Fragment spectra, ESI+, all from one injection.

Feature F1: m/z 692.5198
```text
    95.0873   0.062 C7H11+
    97.0670   0.037
    123.1201   0.072
    132.0468   0.049
    209.1185   0.034
    237.2217   0.087 C16H29O+
    239.2364   0.193 C16H31O+
    240.2359   0.069
    280.2671   0.055
    282.2740   0.137
    313.2726   0.099 C19H37O3+
    465.0958   0.043
    549.4902   0.291 C35H65O4+
    550.5017   0.111 C31H69NO4P+
    551.4434   0.077 C30H64O6P+
    551.5015   1.000 C35H67O4+
    552.5073   0.315
    553.5091   0.087
```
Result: PE 32:0, C37H74NO8P, [M+H]+; phosphatidylethanolamine by its class-specific fragments. Eluted at 19.1 min.

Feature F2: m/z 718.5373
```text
    95.0893   0.121
    97.0969   0.117
    103.1208   0.050
    111.1172   0.048 C8H15+
    113.0960   0.050 C7H13O+
    125.1276   0.075
    137.0467   0.054
    184.0748   0.056
    239.2409   0.125
    262.8865   0.062
    265.2520   0.066 C18H33O+
    279.0942   0.053
    308.2988   0.049
    371.1814   0.070
    577.4255   0.048 C31H62O7P+
    577.5147   1.000
    578.5219   0.333 C33H73NO4P+
    579.4913   0.062 C36H68O3P+
```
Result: Composition C39H77NO8P+; not identified further. Class: Glycerophospholipids. Eluted at 18.6 min.

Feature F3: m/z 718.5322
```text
    109.0997   0.030
    111.1164   0.035
    121.1017   0.025
    125.0602   0.026
    131.0355   0.029
    223.0771   0.025
    239.2412   0.108
    308.2974   0.065 C20H38NO+
    313.2695   0.036
    328.1112   0.023
    339.2941   0.032
    379.2189   0.026
    575.5016   0.036
    576.5204   0.029
    577.5175   1.000 C37H69O4+
    578.5248   0.409 C33H73NO4P+
    579.5185   0.096
    580.5330   0.023
```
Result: Ion C39H77NO8P+, likely [M+H]+ of C39H76NO8P; structure open. Eluted at 12.5 min.

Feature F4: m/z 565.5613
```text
    140.0656   0.082
    165.1144   0.040
    234.1383   0.040
    273.1113   0.041
    280.2562   0.045
    281.2944   0.170 C18H37N2+
    282.2805   0.812 C18H36NO+
    283.2837   0.153
    293.1757   0.046
    299.3052   0.230 C18H39N2O+
    300.3026   0.084
    309.3249   0.244 C20H41N2+
    310.3100   1.000 C20H40NO+
    311.3142   0.204
    312.3240   0.057 C20H42NO+
    327.3381   0.207 C20H43N2O+
    328.3359   0.074
    565.5550   0.053
```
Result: Ion C36H73N2O2+, likely [M+H]+ of C36H72N2O2; structure open. Eluted at 12.3 min.
Ranked candidates for C36H72N2O2 [M+H]+: N-[2-(hexadecanoylamino)ethyl]octadecanamide, CCCCCCCCCCCCCCCCCC(=O)NCCNC(=O)CCCCCCCCCCCCCCC: 56%; none of these: 44%

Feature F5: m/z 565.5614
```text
    142.9418   0.043
    149.1277   0.043 C6H17N2O2+
    151.0690   0.045
    163.0590   0.044
    174.0827   0.042
    204.0679   0.051
    269.1800   0.053
    281.2945   0.087 C18H37N2+
    282.2780   0.855 C18H36NO+
    283.0228   0.055
    283.2821   0.166
    287.0629   0.042
    299.3034   0.325 C18H39N2O+
    309.3261   0.088 C20H41N2+
    310.3113   1.000 C20H40NO+
    311.3103   0.199
    327.3404   0.155 C20H43N2O+
    454.0887   0.045
```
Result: Ion C36H73N2O2+, likely [M+H]+ of C36H72N2O2; structure open. Eluted at 11.6 min.
Ranked candidates for C36H72N2O2 [M+H]+: N-[2-(hexadecanoylamino)ethyl]octadecanamide, CCCCCCCCCCCCCCCCCC(=O)NCCNC(=O)CCCCCCCCCCCCCCC: 56%; none of these: 44%

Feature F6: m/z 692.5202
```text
    97.0993   0.089 C7H13+
    115.0725   0.109
    137.1361   0.081
    159.1002   0.083 C8H15O3+
    192.0232   0.081
    239.2117   0.081
    239.2337   0.081
    257.0620   0.108
    260.0992   0.077
    313.2679   0.099
    357.2041   0.073
    388.0444   0.086
    419.1017   0.081
    549.4911   0.362 C35H65O4+
    550.4904   0.197 C31H69NO4P+
    551.5071   1.000 C35H67O4+
    552.4956   0.127
    552.5350   0.155 C35H70NO3+
```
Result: Lipid: PE 32:0 (C37H74NO8P, [M+H]+). Only the total of carbons and double bonds is known. Eluted at 11.1 min.

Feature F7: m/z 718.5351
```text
    97.0311   0.083
    97.0974   0.086
    152.0571   0.088 C4H10NO5+
    189.0524   0.089 C4H14O6P+
    205.0930   0.092
    239.2383   0.118 C16H31O+
    265.2546   0.225 C18H33O+
    339.0253   0.077
    341.1814   0.109
    346.1360   0.083
    361.0664   0.078
    424.2002   0.079
    577.5194   1.000 C37H69O4+
    578.5239   0.492
    579.4219   0.077
    579.5140   0.156 C33H72O5P+
    622.0052   0.162
    622.0396   0.143
```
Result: Level 3: PE 34:1 | C39H76NO8P | [M+H]+. Only the total of carbons and double bonds is known. Eluted at 18.6 min.

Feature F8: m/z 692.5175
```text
    96.0917   0.037
    97.1056   0.040
    139.1508   0.044
    151.1091   0.034
    173.0810   0.040
    208.1154   0.035
    221.2320   0.038
    237.2210   0.046 C16H29O+
    239.2352   0.228 C16H31O+
    264.0834   0.040
    282.2796   0.153 C18H36NO+
    283.2787   0.040
    313.2744   0.115 C19H37O3+
    549.4891   0.212 C35H65O4+
    550.4894   0.159
    551.5033   1.000 C35H67O4+
    552.5052   0.375
    553.5128   0.111
```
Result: Ion C37H75NO8P+, likely [M+H]+ of C37H74NO8P; structure open. Eluted at 19.1 min.

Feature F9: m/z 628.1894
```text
    167.0555   0.084 C5H11O6+
    223.0627   0.545
    225.0433   0.322
    266.9973   0.095 C7H7O11+
    281.0506   0.101 C9H13O10+
    285.0096   0.405 C7H9O12+
    286.0096   0.109
    299.0597   0.595 C9H15O11+
    300.0625   0.102
    301.0620   0.077
    303.0195   0.093 C7H11O13+
    355.0695   1.000
    356.0704   0.299
    357.0683   0.162 C11H17O13+
    359.0271   0.302
    371.0985   0.224 C16H19O10+
    373.0821   0.080
    429.0871   0.096 C14H21O15+
```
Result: The ion is best explained as C27H34NO16+. Eluted at 12.4 min.

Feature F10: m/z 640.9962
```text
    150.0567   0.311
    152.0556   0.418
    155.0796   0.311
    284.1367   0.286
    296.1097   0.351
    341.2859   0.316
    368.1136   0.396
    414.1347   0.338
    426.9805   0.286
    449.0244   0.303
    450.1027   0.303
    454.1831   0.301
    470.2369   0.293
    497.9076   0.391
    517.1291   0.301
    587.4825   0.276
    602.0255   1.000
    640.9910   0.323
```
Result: Unknown. Eluted at 15.2 min.

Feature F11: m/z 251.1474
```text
    95.0594   0.079 C5H7N2+
    102.0564   0.038
    110.0711   1.000 C5H8N3+
    111.0735   0.072
    113.0242   0.033
    120.0470   0.041
    150.0496   0.032
    162.0654   0.047 C8H8N3O+ (loss of C4H11NO)
    166.0624   0.063 C7H8N3O2+ (loss of C5H11N)
    167.0937   0.040 C7H11N4O+ (loss of C5H8O)
    174.9927   0.034
    178.1315   0.491
    179.1352   0.145
    184.9701   0.034
    198.1089   0.032
    207.1312   0.039
    223.1545   0.184 C11H19N4O+ (loss of CO)
    233.1512   0.042
```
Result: Composition C12H19N4O2+; not identified further. Class: Carboxylic acids and derivatives. Eluted at 5.9 min.

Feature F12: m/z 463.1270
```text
    115.0772   0.081 C6H11O2+
    167.0504   0.090
    193.0112   0.085
    207.0319   0.122
    211.0279   0.179
    223.0655   0.504
    224.0616   0.221
    225.0411   0.728 C8H11F2O3S+
    227.0212   0.309
    267.0016   0.150
    281.0560   0.170
    285.0110   0.103
    286.9999   0.081
    299.0589   1.000
    300.0613   0.255
    355.0691   0.191
    359.0375   0.092 C19H10F3O2S+
    418.1711   0.087
```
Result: Composition C23H22F3N2O3S+; not identified further. Eluted at 11.7 min.

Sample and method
Source given for the study: Colostethus panamansis
MS platform: maXis
This injection: setting: ventral skin; medium: R2A broth; extract: ethyl acetate
Dataset: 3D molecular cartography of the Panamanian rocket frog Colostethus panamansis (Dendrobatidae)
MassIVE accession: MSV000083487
